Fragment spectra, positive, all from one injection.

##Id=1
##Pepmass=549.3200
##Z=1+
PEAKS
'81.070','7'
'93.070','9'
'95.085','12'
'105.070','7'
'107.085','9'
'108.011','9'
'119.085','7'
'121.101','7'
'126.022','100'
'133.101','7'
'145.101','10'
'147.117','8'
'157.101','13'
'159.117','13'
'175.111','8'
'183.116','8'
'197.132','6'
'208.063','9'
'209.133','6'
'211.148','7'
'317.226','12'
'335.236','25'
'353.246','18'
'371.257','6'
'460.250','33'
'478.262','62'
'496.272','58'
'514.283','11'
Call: Level 3: related to the [M+NH4]+ ion of Taurocholic acid, CC(CCC(=O)NCCS(=O)(=O)O)C1CCC2C3C(O)CC4CC(O)CCC4(C)C3CC(O)C12C, with +O (+15.9949 Da). (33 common, 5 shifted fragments) That gives C26H45NO8S ([M+NH4]+). Reads as an extra oxygen (hydroxylated or oxidized form). The formula is firmer than the structure. Retention time: 4.9 min.
Peaks: 514.283 C26H44NO7S+ loss of H2O + NH3; 496.272 C26H42NO6S+ loss of 2 H2O + NH3; 478.262 C26H40NO5S+ loss of H9NO3; 211.148 C16H19+; 209.133 C16H17+; 208.063 C7H14NO4S+; 197.132 C15H17+; 183.116 C14H15+; 175.111 C12H15O+; 159.117 C12H15+; 157.101 C12H13+; 147.117 C11H15+; 145.101 C11H13+; 133.101 C10H13+; 126.022 C2H8NO3S+; 121.101 C9H13+; 119.085 C9H11+; 107.085 C8H11+; 105.070 C8H9+; 95.085 C7H11+; 93.070 C7H9+; 81.070 C6H9+

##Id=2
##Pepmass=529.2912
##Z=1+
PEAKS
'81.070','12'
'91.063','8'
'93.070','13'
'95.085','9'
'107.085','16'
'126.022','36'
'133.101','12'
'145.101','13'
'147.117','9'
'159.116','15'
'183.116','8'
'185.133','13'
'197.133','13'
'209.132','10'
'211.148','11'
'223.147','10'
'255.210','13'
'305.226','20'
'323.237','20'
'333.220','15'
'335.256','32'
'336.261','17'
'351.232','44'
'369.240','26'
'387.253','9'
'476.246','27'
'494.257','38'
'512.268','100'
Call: Likely formula C26H41NO7S ([M+NH4]+, ion C26H45N2O7S+). Likely class: Steroids and steroid derivatives. Retention time: 4.9 min.
Peaks: 512.268 C26H42NO7S+ loss of NH3; 494.257 C26H40NO6S+ loss of H2O + NH3; 476.246 C26H38NO5S+ loss of 2 H2O + NH3; 387.253 C24H35O4+; 369.240 C19H33N2O5+; 335.256 C21H35O3+; 255.210 C19H27+; 211.148 C16H19+; 197.133 C15H17+; 185.133 C14H17+; 183.116 C14H15+; 159.116 C12H15+; 147.117 C11H15+; 145.101 C11H13+; 133.101 C10H13+; 126.022 C2H8NO3S+; 107.085 C8H11+; 95.085 C7H11+; 93.070 C7H9+; 81.070 C6H9+

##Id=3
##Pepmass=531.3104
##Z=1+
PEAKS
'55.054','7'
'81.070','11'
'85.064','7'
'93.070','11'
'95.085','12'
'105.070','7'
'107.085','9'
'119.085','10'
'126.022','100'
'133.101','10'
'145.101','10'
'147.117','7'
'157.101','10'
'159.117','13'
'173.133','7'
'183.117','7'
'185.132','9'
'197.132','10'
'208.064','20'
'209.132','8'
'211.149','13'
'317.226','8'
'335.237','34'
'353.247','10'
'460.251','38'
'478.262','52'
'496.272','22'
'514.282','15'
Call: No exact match. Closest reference: Taurocholic acid, CC(CCC(=O)NCCS(=O)(=O)O)C1CCC2C3C(O)CC4CC(O)CCC4(C)C3CC(O)C12C ([M+NH4]+ 533.3255), shifted by -2.0157 (-H2). (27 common, 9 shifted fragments) Likely C26H43NO7S, observed as [M+NH4]+. Suggests two fewer hydrogens (one more ring or double bond). The link is tentative. Retention time: 4.9 min.
Peaks: 496.272 C26H42NO6S+ loss of H2O + NH3; 478.262 C26H40NO5S+ loss of 2 H2O + NH3; 460.251 C26H38NO4S+ loss of H9NO3; 208.064 C7H14NO4S+; 197.132 C15H17+; 185.132 C14H17+; 183.117 C14H15+; 173.133 C13H17+; 159.117 C12H15+; 157.101 C12H13+; 147.117 C11H15+; 145.101 C11H13+; 133.101 C10H13+; 126.022 C2H8NO3S+; 119.085 C9H11+; 107.085 C8H11+; 105.070 C8H9+; 95.085 C7H11+; 93.070 C7H9+; 81.070 C6H9+; 55.054 C4H7+

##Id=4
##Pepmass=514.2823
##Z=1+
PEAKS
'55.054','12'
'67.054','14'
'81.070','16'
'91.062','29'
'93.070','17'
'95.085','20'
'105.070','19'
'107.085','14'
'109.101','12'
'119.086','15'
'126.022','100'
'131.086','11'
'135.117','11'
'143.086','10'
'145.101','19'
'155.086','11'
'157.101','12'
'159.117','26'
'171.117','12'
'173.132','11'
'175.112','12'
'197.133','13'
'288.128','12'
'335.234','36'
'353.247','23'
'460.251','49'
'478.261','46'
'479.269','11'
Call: Ion formula C26H44NO7S+; adduct and structure open. Likely class: Steroids and steroid derivatives. Retention time: 4.9 min.
Peaks: 479.269 C26H41NO5S+•; 478.261 C26H40NO5S+ loss of 2 H2O; 460.251 C26H38NO4S+ loss of 3 H2O; 353.247 C24H33O2+; 197.133 C15H17+; 175.112 C12H15O+; 173.132 C13H17+; 171.117 C13H15+; 159.117 C12H15+; 157.101 C12H13+; 155.086 C12H11+; 145.101 C11H13+; 143.086 C11H11+; 135.117 C10H15+; 131.086 C10H11+; 126.022 C2H8NO3S+; 119.086 C9H11+; 109.101 C8H13+; 107.085 C8H11+; 105.070 C8H9+; 95.085 C7H11+; 93.070 C7H9+; 81.070 C6H9+; 67.054 C5H7+; 55.054 C4H7+

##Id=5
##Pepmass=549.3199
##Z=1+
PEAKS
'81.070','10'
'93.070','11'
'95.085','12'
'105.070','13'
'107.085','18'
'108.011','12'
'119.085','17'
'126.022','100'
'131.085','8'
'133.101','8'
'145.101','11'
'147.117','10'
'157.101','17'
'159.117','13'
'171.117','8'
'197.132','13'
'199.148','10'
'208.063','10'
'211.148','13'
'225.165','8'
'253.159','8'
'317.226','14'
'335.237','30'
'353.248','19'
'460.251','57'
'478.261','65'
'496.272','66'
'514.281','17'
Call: Level 3: related to the [M+NH4]+ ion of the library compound, CC(CCC(=O)O)C1CCC2C3C(O)CC4CC(NCCS(=O)(=O)O)CCC4(C)C3CC(O)C12C, with +O (+15.9949 Da). 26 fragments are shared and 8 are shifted. Ion C26H49N2O8S+, neutral C26H45NO8S. The link is tentative. Retention time: 4.9 min.
Peaks: 514.281 C26H44NO7S+ loss of H2O + NH3; 496.272 C26H42NO6S+ loss of 2 H2O + NH3; 478.261 C26H40NO5S+ loss of H9NO3; 460.251 C26H38NO4S+ loss of H11NO4; 253.159 C18H21O+; 211.148 C16H19+; 199.148 C15H19+; 171.117 C13H15+; 159.117 C12H15+; 157.101 C12H13+; 147.117 C11H15+; 145.101 C11H13+; 133.101 C10H13+; 131.085 C10H11+; 126.022 C2H8NO3S+; 119.085 C9H11+; 108.011 C2H6NO2S+; 107.085 C8H11+; 105.070 C8H9+; 95.085 C7H11+; 93.070 C7H9+; 81.070 C6H9+

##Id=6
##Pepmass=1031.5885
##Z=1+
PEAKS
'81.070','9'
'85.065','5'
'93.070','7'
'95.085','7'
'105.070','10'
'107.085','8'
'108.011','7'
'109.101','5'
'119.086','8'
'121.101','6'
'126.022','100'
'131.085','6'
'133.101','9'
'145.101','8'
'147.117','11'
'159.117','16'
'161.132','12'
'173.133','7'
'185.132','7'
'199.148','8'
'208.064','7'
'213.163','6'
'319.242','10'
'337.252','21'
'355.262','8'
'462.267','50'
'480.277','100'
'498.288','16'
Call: Ion formula C52H91N2O14S2+; adduct and structure open. Retention time: 4.9 min.
Chance of each structure for C26H45NO7S [2M+H]+: 0.30 taurohyocholic acid, CC(CCC(=O)NCCS(=O)(=O)O)C1CCC2C3C(O)C(O)C4CC(O)CCC4(C)C3CCC12C; 0.70 none of these
Peaks: 498.288 C26H44NO6S+; 480.277 C26H42NO5S+; 462.267 C26H40NO4S+; 355.262 C24H35O2+; 213.163 C16H21+; 208.064 C7H14NO4S+; 199.148 C15H19+; 185.132 C14H17+; 173.133 C13H17+; 161.132 C12H17+; 159.117 C12H15+; 147.117 C11H15+; 145.101 C11H13+; 133.101 C10H13+; 131.085 C10H11+; 126.022 C2H8NO3S+; 121.101 C9H13+; 119.086 C9H11+; 109.101 C8H13+; 108.011 C2H6NO2S+; 107.085 C8H11+; 105.070 C8H9+; 95.085 C7H11+; 93.070 C7H9+; 85.065 C5H9O+; 81.070 C6H9+

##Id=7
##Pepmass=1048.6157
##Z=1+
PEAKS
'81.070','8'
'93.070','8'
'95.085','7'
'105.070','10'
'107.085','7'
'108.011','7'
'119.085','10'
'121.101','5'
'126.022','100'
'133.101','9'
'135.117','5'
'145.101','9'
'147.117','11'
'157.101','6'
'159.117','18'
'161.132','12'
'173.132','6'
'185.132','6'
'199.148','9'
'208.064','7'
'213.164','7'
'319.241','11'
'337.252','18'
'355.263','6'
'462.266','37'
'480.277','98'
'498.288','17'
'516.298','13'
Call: Ion formula C52H94N3O14S2+; adduct and structure open. This ion alone may not settle the call. Retention time: 4.9 min.
Peaks: 480.277 C26H42NO5S+; 355.263 C24H35O2+; 213.164 C16H21+; 208.064 C7H14NO4S+; 199.148 C15H19+; 185.132 C14H17+; 173.132 C13H17+; 161.132 C12H17+; 159.117 C12H15+; 157.101 C12H13+; 147.117 C11H15+; 145.101 C11H13+; 135.117 C10H15+; 133.101 C10H13+; 126.022 C2H8NO3S+; 121.101 C9H13+; 119.085 C9H11+; 108.011 C2H6NO2S+; 107.085 C8H11+; 105.070 C8H9+; 95.085 C7H11+; 93.070 C7H9+; 81.070 C6H9+

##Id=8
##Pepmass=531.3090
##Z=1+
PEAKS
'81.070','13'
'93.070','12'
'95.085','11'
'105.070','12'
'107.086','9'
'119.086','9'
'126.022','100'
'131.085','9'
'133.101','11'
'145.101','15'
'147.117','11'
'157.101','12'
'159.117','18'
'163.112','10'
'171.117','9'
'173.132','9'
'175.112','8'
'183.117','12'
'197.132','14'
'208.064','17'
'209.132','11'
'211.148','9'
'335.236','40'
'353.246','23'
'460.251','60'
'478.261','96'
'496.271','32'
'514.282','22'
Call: Level 3: related to the [M+NH4]+ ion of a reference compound, CC(CCC(=O)O)C1CCC2C3C(O)CC4CC(NCCS(=O)(=O)O)CCC4(C)C3CC(O)C12C, with -H2 (-2.0157 Da). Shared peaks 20, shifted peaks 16. Ion C26H47N2O7S+, neutral C26H43NO7S. Most simply two fewer hydrogens (one more ring or double bond), position undetermined. The formula is firmer than the structure. Retention time: 4.9 min.
Peaks: 514.282 C26H44NO7S+ loss of NH3; 496.271 C26H42NO6S+ loss of H2O + NH3; 478.261 C26H40NO5S+ loss of 2 H2O + NH3; 460.251 C26H38NO4S+ loss of H9NO3; 211.148 C16H19+; 197.132 C15H17+; 183.117 C14H15+; 173.132 C13H17+; 171.117 C13H15+; 159.117 C12H15+; 157.101 C12H13+; 147.117 C11H15+; 145.101 C11H13+; 133.101 C10H13+; 131.085 C10H11+; 126.022 C2H8NO3S+; 119.086 C9H11+; 107.086 C8H11+; 105.070 C8H9+; 95.085 C7H11+; 93.070 C7H9+; 81.070 C6H9+

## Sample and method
Organism: Mus musculus
Instrument: Q Exactive
Study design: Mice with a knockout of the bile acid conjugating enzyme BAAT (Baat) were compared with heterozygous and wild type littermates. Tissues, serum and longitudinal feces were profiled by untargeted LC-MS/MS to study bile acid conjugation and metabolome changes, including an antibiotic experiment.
Material: gallbladder
Extract: 70% methanol
Genotype: wild type
Data set: BAAT knockout mouse metabolome
Repository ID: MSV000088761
